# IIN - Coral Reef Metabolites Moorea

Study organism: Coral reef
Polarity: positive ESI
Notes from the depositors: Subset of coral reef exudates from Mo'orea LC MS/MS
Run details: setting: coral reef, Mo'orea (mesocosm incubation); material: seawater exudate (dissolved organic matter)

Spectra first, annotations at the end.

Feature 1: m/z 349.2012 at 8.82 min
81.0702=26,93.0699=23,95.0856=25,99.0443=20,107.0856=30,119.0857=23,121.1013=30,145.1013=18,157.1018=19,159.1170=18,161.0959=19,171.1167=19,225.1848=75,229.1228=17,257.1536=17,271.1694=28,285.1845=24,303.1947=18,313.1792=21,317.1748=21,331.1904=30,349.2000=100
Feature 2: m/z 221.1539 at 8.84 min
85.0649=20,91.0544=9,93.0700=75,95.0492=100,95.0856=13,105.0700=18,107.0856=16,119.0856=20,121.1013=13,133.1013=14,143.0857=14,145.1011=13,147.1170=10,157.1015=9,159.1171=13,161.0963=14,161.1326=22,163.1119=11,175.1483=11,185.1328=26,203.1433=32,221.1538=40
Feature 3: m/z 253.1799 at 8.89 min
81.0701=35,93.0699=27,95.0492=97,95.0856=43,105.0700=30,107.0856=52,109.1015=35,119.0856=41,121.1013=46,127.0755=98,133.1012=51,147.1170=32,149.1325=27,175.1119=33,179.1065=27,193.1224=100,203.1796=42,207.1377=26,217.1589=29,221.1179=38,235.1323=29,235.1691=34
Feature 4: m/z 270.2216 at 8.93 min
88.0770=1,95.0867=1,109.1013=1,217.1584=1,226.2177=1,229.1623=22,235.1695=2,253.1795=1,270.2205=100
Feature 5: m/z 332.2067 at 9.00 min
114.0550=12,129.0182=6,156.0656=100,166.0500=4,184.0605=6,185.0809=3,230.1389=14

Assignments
1 (349.2012): Ion formula C20H29O5+; adduct and structure open. Confidence 1.00.
Peaks: 349.2000 C20H29O5+ (precursor); 331.1904 C20H27O4+ (H2O lost); 317.1748 C19H25O4+ (CH4O lost); 313.1792 C20H25O3+ (2 H2O lost); 303.1947 C19H27O3+ (CH2O2 lost); 285.1845 C19H25O2+ (CH2O2 + H2O lost); 271.1694 C18H23O2+ (C2H6O3 lost); 257.1536 C17H21O2+ (C3H8O3 lost); 229.1228 C15H17O2+; 225.1848 C14H25O2+; 171.1167 C13H15+; 161.0959 C11H13O+; 159.1170 C12H15+; 157.1018 C12H13+; 145.1013 C11H13+; 121.1013 C9H13+; 119.0857 C9H11+; 107.0856 C8H11+; 99.0443 C5H7O2+; 95.0856 C7H11+; 93.0699 C7H9+; 81.0702 C6H9+
2 (221.1539): Ion formula C14H21O2+; adduct and structure open.
Peaks: 221.1538 C14H21O2+ (precursor); 203.1433 C14H19O+ (H2O lost); 185.1328 C14H17+ (2 H2O lost); 175.1483 C13H19+ (CH2O2 lost); 163.1119 C11H15O+ (C3H6O lost); 161.1326 C12H17+ (C2H4O2 lost); 161.0963 C11H13O+ (C3H8O lost); 159.1171 C12H15+ (C2H6O2 lost); 157.1015 C12H13+ (C2H8O2 lost); 147.1170 C11H15+ (C3H6O2 lost); 145.1011 C11H13+ (C3H8O2 lost); 143.0857 C11H11+ (C3H10O2 lost); 133.1013 C10H13+ (C4H8O2 lost); 121.1013 C9H13+; 119.0856 C9H11+; 107.0856 C8H11+; 105.0700 C8H9+; 95.0856 C7H11+; 95.0492 C6H7O+; 93.0700 C7H9+; 91.0544 C7H7+; 85.0649 C5H9O+
3 (253.1799): Likely formula C15H24O3 ([M+H]+, ion C15H25O3+).
Peaks: 235.1691 C15H23O2+ (H2O lost); 217.1589 C15H21O+ (2 H2O lost); 207.1377 C13H19O2+ (C2H6O lost); 193.1224 C12H17O2+ (C3H8O lost); 179.1065 C11H15O2+ (C4H10O lost); 175.1119 C12H15O+ (C3H10O2 lost); 149.1325 C11H17+; 147.1170 C11H15+; 133.1012 C10H13+; 127.0755 C7H11O2+; 121.1013 C9H13+; 119.0856 C9H11+; 109.1015 C8H13+; 107.0856 C8H11+; 105.0700 C8H9+; 95.0856 C7H11+; 95.0492 C6H7O+; 93.0699 C7H9+; 81.0701 C6H9+
4 (270.2216): Unassigned.
5 (332.2067): Likely formula C16H29NO6 ([M+H]+, ion C16H30NO6+). Confidence 0.98.
Peaks: 230.1389 C11H20NO4+; 156.0656 C7H10NO3+; 129.0182 C5H5O4+; 114.0550 C5H8NO2+
